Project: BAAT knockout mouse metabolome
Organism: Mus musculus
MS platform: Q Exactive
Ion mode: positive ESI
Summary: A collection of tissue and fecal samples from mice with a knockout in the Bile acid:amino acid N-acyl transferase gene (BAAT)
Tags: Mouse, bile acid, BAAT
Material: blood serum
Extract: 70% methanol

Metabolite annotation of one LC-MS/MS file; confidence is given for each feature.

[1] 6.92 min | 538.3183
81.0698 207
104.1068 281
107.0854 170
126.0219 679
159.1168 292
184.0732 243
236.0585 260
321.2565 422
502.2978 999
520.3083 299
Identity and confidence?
Composition C29H48NO6S+; not identified further. Likely class: Steroids and steroid derivatives.
Annotated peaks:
- 81.0698 C6H9+
- 104.1068 C5H14NO+
- 107.0854 C8H11+
- 126.0219 C2H8NO3S+
- 159.1168 C12H15+
- 184.0732 C9H12O4+•
- 236.0585 C8H14NO5S+
- 321.2565 C24H33+
- 502.2978 C29H44NO4S+ (loss of 2 H2O)
- 520.3083 C29H46NO5S+ (loss of H2O)

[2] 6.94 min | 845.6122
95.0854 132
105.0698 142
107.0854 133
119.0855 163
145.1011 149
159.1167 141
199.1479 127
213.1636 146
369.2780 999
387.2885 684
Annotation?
Composition C50H85O10+; not identified further. Likely class: Steroids and steroid derivatives.
Structure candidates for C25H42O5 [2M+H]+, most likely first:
- Cholic Acid, Methyl Ester, COC(=O)CCC(C)C1CCC2C3C(O)CC4CC(O)CCC4(C)C3CC(O)C12C 0.30
- COC(=O)CCC(C)C1(O)CCC2C3C(O)CC4CC(O)CCC4(C)C3CCC21C 0.03
- none of these 0.67
Annotated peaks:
- 95.0854 C7H11+
- 105.0698 C8H9+
- 107.0854 C8H11+
- 119.0855 C9H11+
- 145.1011 C11H13+
- 159.1167 C12H15+
- 199.1479 C15H19+
- 213.1636 C16H21+
- 369.2780 C25H37O2+
- 387.2885 C25H39O3+

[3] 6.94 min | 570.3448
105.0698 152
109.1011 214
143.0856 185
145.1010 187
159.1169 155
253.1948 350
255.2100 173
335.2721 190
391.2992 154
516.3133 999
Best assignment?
Ion C30H52NO7S+, likely [M+H]+ of C30H51NO7S; structure open. Likely class: Steroids and steroid derivatives.
Annotated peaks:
- 105.0698 C8H9+
- 109.1011 C8H13+
- 143.0856 C11H11+
- 145.1010 C11H13+
- 159.1169 C12H15+
- 253.1948 C19H25+
- 255.2100 C19H27+
- 391.2992 C28H39O+
- 516.3133 C30H46NO4S+ (loss of 3 H2O)

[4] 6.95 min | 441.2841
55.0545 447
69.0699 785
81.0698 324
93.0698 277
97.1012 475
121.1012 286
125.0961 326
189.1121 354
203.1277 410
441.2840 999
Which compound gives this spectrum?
Formula only (level 4): ion C24H41O7+; adduct uncertain.
Annotated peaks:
- 55.0545 C4H7+
- 69.0699 C5H9+
- 81.0698 C6H9+
- 93.0698 C7H9+
- 97.1012 C7H13+
- 121.1012 C9H13+
- 125.0961 C8H13O+
- 189.1121 C9H17O4+
- 203.1277 C10H19O4+
- 441.2840 precursor

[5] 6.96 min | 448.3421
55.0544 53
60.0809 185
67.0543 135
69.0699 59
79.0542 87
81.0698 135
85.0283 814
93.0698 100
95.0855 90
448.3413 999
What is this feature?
Ion formula probably C27H46NO4+. This ion alone may not settle the call.
Annotated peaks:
- 55.0544 C4H7+
- 60.0809 C3H10N+
- 67.0543 C5H7+
- 69.0699 C5H9+
- 79.0542 C6H7+
- 81.0698 C6H9+
- 85.0283 C4H5O2+
- 93.0698 C7H9+
- 95.0855 C7H11+
- 448.3413 precursor

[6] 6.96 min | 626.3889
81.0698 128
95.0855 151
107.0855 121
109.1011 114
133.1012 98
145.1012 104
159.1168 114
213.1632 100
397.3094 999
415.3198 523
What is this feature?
Ion C33H56NO10+, likely [M+NH4]+ of C33H52O10; structure open. Likely class: Steroids and steroid derivatives.
Annotated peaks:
- 81.0698 C6H9+
- 95.0855 C7H11+
- 107.0855 C8H11+
- 109.1011 C8H13+
- 133.1012 C10H13+
- 145.1012 C11H13+
- 159.1168 C12H15+
- 213.1632 C16H21+
- 397.3094 C27H41O2+
- 415.3198 C27H43O3+

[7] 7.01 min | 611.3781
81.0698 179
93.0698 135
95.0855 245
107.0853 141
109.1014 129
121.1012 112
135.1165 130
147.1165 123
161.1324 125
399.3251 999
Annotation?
Composition C33H55O10+; not identified further. Likely class: Steroids and steroid derivatives.
Annotated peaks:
- 81.0698 C6H9+
- 93.0698 C7H9+
- 95.0855 C7H11+
- 107.0853 C8H11+
- 109.1014 C8H13+
- 121.1012 C9H13+
- 135.1165 C10H15+
- 147.1165 C11H15+
- 161.1324 C12H17+
- 399.3251 C27H43O2+

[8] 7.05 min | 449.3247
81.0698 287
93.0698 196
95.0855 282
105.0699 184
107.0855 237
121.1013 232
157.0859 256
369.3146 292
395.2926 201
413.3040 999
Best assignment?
Level 3: related to the [M+H]+ ion of Methyl Deoxycholate, COC(=O)CCC(C)C1CCC2C3CCC4CC(O)CCC4(C)C3CC(O)C12C, with +C2H2O (+42.0106 Da). That gives C27H44O5 ([M+H]+). The link is tentative.
Annotated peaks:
- 81.0698 C6H9+
- 93.0698 C7H9+
- 95.0855 C7H11+
- 105.0699 C8H9+
- 107.0855 C8H11+
- 121.1013 C9H13+
- 157.0859 C8H13O3+
- 413.3040 C27H41O3+ (loss of 2 H2O)

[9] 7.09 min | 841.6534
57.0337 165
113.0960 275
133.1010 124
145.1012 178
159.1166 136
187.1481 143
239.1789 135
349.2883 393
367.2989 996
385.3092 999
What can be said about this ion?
Composition C52H89O8+; not identified further. Likely class: Steroids and steroid derivatives.
Structure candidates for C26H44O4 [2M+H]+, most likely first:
- CCC(=O)CCC(C)C1CCC2C3C(O)CC4CC(O)CCC4(C)C3CC(O)C12C 0.30
- CC(=O)CCC(C)C1CCC2C3C(O)CC4(C)CC(O)CCC4(C)C3CC(O)C12C 0.05
- CCC(=O)CCC(C)C1CCC2C3CC(O)C4CC(O)CCC4(C)C3CC(O)C12C 0.03
- none of these 0.62
Annotated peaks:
- 57.0337 C3H5O+
- 113.0960 C7H13O+
- 133.1010 C10H13+
- 145.1012 C11H13+
- 159.1166 C12H15+
- 187.1481 C14H19+
- 239.1789 C18H23+
- 349.2883 C26H37+
- 367.2989 C26H39O+
- 385.3092 C26H41O2+

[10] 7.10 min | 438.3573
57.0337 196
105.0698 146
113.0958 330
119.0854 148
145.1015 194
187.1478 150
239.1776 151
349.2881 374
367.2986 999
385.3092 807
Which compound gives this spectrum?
Composition C26H48NO4+; not identified further. Likely class: Steroids and steroid derivatives.
Annotated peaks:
- 57.0337 C3H5O+
- 105.0698 C8H9+
- 113.0958 C7H13O+
- 119.0854 C9H11+
- 145.1015 C11H13+
- 187.1478 C14H19+
- 349.2881 C26H37+ (loss of H11NO4)
- 367.2986 C26H39O+ (loss of H9NO3)
- 385.3092 C26H41O2+ (loss of 2 H2O + NH3)

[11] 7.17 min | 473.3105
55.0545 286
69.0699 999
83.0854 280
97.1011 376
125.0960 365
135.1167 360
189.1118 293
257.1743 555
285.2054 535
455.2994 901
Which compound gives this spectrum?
Ion C25H45O8+, likely [M+H]+ of C25H44O8; structure open.
Structure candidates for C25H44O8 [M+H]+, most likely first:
- CC(C)(COC(=O)CCCCCCCCCC(=O)O)COC(=O)CCCCCCCC(=O)O (in silico) 0.17
- none of these 0.83
Annotated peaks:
- 55.0545 C4H7+
- 69.0699 C5H9+
- 83.0854 C6H11+
- 97.1011 C7H13+
- 125.0960 C8H13O+
- 135.1167 C10H15+
- 189.1118 C9H17O4+
- 257.1743 C14H25O4+
- 285.2054 C16H29O4+
- 455.2994 C25H43O7+ (loss of H2O)

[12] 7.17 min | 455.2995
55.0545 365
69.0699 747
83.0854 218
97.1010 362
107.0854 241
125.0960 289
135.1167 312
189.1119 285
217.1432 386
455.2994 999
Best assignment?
Ion formula probably C25H43O7+. Co-elutes with 11, which gives this ion as a fragment: possibly formed in the source.
Annotated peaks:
- 55.0545 C4H7+
- 69.0699 C5H9+
- 83.0854 C6H11+
- 97.1010 C7H13+
- 107.0854 C8H11+
- 125.0960 C8H13O+
- 135.1167 C10H15+
- 189.1119 C9H17O4+
- 217.1432 C11H21O4+
- 455.2994 precursor
